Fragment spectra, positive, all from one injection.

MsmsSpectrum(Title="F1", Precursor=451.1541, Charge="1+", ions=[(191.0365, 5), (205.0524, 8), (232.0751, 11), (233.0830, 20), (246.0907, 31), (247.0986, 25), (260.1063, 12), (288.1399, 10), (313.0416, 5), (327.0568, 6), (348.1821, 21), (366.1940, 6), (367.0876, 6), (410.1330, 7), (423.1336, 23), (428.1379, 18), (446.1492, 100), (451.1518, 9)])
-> Not annotated. RT = 24.6 min

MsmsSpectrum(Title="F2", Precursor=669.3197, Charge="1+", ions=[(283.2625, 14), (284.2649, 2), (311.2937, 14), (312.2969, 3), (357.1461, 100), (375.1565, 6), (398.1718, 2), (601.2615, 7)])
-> Not annotated. RT = 24.6 min

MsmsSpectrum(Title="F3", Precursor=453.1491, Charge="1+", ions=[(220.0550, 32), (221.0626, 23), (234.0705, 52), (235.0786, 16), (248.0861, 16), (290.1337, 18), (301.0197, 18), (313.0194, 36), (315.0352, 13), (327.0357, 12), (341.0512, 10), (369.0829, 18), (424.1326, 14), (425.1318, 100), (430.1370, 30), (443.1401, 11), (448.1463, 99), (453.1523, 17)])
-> No confident match or formula. RT = 24.7 min

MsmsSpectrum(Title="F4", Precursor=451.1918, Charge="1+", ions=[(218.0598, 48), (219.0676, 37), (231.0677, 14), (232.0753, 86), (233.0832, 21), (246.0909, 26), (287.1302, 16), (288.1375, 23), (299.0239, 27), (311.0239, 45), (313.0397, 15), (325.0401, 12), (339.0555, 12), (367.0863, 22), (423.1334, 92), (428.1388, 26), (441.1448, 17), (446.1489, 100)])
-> Not annotated. RT = 24.7 min

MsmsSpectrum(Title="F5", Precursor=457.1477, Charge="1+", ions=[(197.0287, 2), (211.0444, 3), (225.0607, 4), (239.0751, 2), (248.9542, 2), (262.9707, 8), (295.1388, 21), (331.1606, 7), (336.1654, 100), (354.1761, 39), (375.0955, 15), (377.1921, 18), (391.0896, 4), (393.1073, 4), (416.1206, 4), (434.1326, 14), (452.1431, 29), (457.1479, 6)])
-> No confident match or formula. RT = 24.8 min

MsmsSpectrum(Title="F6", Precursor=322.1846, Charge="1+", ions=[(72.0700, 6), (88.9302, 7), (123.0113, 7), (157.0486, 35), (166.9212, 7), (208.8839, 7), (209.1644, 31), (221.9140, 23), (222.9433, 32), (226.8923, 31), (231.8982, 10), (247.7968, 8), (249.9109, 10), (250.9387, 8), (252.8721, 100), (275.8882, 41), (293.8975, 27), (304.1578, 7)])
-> Unassigned. RT = 25.0 min

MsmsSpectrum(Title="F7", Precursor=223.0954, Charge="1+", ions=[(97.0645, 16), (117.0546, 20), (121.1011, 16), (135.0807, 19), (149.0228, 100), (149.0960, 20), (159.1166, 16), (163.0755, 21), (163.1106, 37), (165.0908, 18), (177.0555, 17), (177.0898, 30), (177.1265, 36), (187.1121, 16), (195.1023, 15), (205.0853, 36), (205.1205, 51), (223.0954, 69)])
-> Likely formula C12H14O4 ([M+H]+, ion C12H15O4+). RT = 25.7 min.
Possible structures for C12H14O4 [M+H]+ (probability): Diethyl phthalate, CCOC(=O)c1ccccc1C(=O)OCC: 18%; Monobutyl phthalate, CCCCOC(=O)c1ccccc1C(=O)O: 6%; other: 76%
Peaks: 97.0645 C6H9O+; 117.0546 C5H9O3+; 121.1011 C9H13+; 135.0807 C9H11O+; 149.0228 C8H5O3+; 149.0960 C10H13O+; 163.0755 C10H11O2+; 165.0908 C10H13O2+; 177.0898 C11H13O2+; 205.0853 C12H13O3+; 223.0954 C12H15O4+ precursor

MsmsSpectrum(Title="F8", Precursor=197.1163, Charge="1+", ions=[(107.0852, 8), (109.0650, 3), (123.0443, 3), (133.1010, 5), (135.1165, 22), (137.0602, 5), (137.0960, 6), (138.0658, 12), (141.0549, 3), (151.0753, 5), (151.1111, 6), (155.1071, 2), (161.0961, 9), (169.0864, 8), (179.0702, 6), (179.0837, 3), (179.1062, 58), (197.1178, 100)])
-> C11H16O3, [M+H]+: Loliolide or an isomer (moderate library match). CC1(C)CC(O)CC2(C)OC(=O)C=C12. Class: Organoheterocyclic compounds > Benzofurans. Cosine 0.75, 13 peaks. RT = 25.9 min.
Peaks: 107.0852 C8H11+; 109.0650 C7H9O+; 123.0443 C7H7O2+; 133.1010 C10H13+; 135.1165 C10H15+; 137.0602 C8H9O2+; 137.0960 C9H13O+; 151.0753 C9H11O2+; 151.1111 C10H15O+; 161.0961 C11H13O+; 179.1062 C11H15O2+; 197.1178 C11H17O3+ precursor

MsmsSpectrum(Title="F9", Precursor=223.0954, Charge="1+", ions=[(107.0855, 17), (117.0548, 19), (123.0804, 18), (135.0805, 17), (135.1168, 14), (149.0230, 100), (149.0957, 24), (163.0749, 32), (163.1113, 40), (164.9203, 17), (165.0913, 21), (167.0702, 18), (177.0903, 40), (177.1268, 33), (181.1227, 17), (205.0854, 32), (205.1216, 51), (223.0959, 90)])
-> Likely formula C12H14O4 ([M+H]+, ion C12H15O4+). RT = 26.0 min.
Possible structures for C12H14O4 [M+H]+ (probability): Diethyl phthalate, CCOC(=O)c1ccccc1C(=O)OCC: 18%; Monobutyl phthalate, CCCCOC(=O)c1ccccc1C(=O)O: 6%; other: 76%
Peaks: 107.0855 C8H11+; 117.0548 C5H9O3+; 123.0804 C8H11O+; 135.0805 C9H11O+; 135.1168 C10H15+; 149.0230 C8H5O3+; 149.0957 C10H13O+; 163.0749 C10H11O2+; 165.0913 C10H13O2+; 167.0702 C9H11O3+; 177.0903 C11H13O2+; 205.0854 C12H13O3+; 223.0959 C12H15O4+ precursor

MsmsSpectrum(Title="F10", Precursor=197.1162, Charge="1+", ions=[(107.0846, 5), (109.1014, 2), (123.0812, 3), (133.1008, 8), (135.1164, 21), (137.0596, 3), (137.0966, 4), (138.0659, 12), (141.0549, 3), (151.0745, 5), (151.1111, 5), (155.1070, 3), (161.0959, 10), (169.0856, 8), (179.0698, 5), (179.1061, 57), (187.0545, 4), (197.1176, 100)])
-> Level 3: C11H16O3 | [M+H]+ | Loliolide or isomer | CC1(C)CC(O)CC2(C)OC(=O)C=C12. (Organoheterocyclic compounds > Benzofurans). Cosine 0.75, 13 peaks. RT = 26.3 min.
Peaks: 107.0846 C8H11+; 109.1014 C8H13+; 133.1008 C10H13+; 135.1164 C10H15+; 137.0596 C8H9O2+; 137.0966 C9H13O+; 151.0745 C9H11O2+; 151.1111 C10H15O+; 161.0959 C11H13O+; 179.1061 C11H15O2+; 197.1176 C11H17O3+ precursor

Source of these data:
Source given for the study: environmental samples
MS platform: LTQ Orbitrap Elite
Extract: solid phase extraction, PPL 200 mg
Material: bulk seawater dissolved organic matter
Dataset: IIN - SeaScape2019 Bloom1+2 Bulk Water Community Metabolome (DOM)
